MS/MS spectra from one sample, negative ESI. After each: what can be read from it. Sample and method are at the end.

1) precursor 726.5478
very strong (>60%): 279.234 [C18H31O2-]. medium (5-25%): 92.074 280.237 281.250 [C18H33O2-] 464.317 [C23H47NO6P-] 726.543 [C41H77NO7P- precursor].
Call: Likely formula C41H78NO7P ([M-H]-, ion C41H77NO7P-). Class: Glycerophospholipids. (p = 0.97). RT = 915 s CE 24.

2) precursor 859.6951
very strong (>60%): 799.674. strong (25-60%): 112.985 281.249 [C18H33O2-] 800.680. medium (5-25%): 61.987 78.958 92.073 127.001 144.135 168.043 [C4H11NO4P-] 282.252 283.254 309.282 354.896 394.669 449.777 470.162 747.468 786.623 798.605 822.383. weak (<5%): 168.055.
Call: SM 42:1;O2, C47H95N2O6P, [M+HCOO]-; sphingomyelin by its class-specific fragments. RT = 897 s CE 24.

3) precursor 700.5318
very strong (>60%): 281.249 [C18H33O2-]. medium (5-25%): 61.987 92.075 253.218 [C16H29O2-] 282.253 436.284 [C21H43NO6P-] 700.529 [C39H75NO7P- precursor].
Call: The ion is C39H75NO7P-. Class: Glycerophospholipids. (p = 1.00). RT = 903 s CE 24.

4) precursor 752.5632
very strong (>60%): 305.249 [C20H33O2-]. medium (5-25%): 306.253 464.316 [C23H47NO6P-] 752.566 [C43H79NO7P- precursor].
Call: Likely formula C43H80NO7P ([M-H]-, ion C43H79NO7P-). Class: Glycerophospholipids. (p = 0.98). RT = 910 s CE 24.

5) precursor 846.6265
very strong (>60%): 281.249 [C18H33O2-]. strong (25-60%): 283.265 [C18H35O2-]. medium (5-25%): 59.012 127.000 282.253 284.269 772.588 [C43H83NO8P- loss of C3H6O2] 773.591. weak (<5%): 61.987.
Call: Head-group and chain ions give phosphatidylcholine: PC 18:0_18:1, C44H86NO8P, [M+CH3COO]-. RT = 911 s CE 24.

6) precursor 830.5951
very strong (>60%): 281.249 [C18H33O2-]. strong (25-60%): 279.234 [C18H31O2-]. medium (5-25%): 61.987 112.985 280.237 282.253 283.265 [C18H35O2-] 756.590 770.573 [C43H81NO8P- loss of C2H4O2] 771.573. weak (<5%): 284.268.
Call: Lipid: PC 18:1_18:1 (C44H84NO8P, [M+HCOO]-). Chain lengths come from the fragments; sn-positions and double-bond positions are open. RT = 903 s CE 24.

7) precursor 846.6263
very strong (>60%): 281.249 [C18H33O2-]. strong (25-60%): 283.265 [C18H35O2-]. medium (5-25%): 59.012 61.987 83.024 127.001 279.234 [C18H31O2-] 282.252 284.268 309.281 [C20H37O2-] 772.588 [C43H83NO8P- loss of C3H6O2] 773.588. weak (<5%): 168.044 [C4H11NO4P-].
Call: phosphatidylcholine; PC 18:0_18:1; C44H86NO8P; [M+CH3COO]-. Chain lengths come from the fragments; sn-positions and double-bond positions are open. RT = 900 s CE 24.

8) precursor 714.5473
very strong (>60%): 281.250 [C18H33O2-]. medium (5-25%): 61.987 282.253 377.298 390.187 655.809 676.478 676.591 683.916.
Call: The ion is C40H77NO7P-. Class: Glycerophospholipids. (p = 0.91). RT = 899 s CE 24.

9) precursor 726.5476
very strong (>60%): 279.234 [C18H31O2-]. medium (5-25%): 280.237 281.249 [C18H33O2-] 464.316 [C23H47NO6P-] 726.546 [C41H77NO7P- precursor].
Call: Likely formula C41H78NO7P ([M-H]-, ion C41H77NO7P-). Class: Glycerophospholipids. (p = 0.98). RT = 904 s CE 24.

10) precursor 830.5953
very strong (>60%): 279.233 [C18H31O2-] 281.250 [C18H33O2-]. medium (5-25%): 59.012 61.987 92.076 168.043 [C4H11NO4P-] 280.238 282.252 283.264 [C18H35O2-] 756.590 757.598 769.618 770.575. weak (<5%): 92.071 [C3H10NO2-] 398.316 562.196.
Call: Lipid: PC 18:1_18:1 (C44H84NO8P, [M+HCOO]-). RT = 916 s CE 24.

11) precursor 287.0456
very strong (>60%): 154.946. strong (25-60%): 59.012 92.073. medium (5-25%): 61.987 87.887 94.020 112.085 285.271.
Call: No confident match or formula. RT = 915 s CE 24.

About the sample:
Species: Homo sapiens
Mass spectrometer: Thermo Q Exactive Orbitrap
Study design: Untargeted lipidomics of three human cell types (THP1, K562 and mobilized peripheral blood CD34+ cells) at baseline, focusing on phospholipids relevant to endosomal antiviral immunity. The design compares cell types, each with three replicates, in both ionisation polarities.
Sample metadata: strain: THP1; material: cultured cells; genotype: IFITM3 overexpression; chromatography: Reversed phase; ACQUITY UPLC HSS T3 (150 x 2.1mm,1.8um); group: THP1 Oe-IFITM3
Data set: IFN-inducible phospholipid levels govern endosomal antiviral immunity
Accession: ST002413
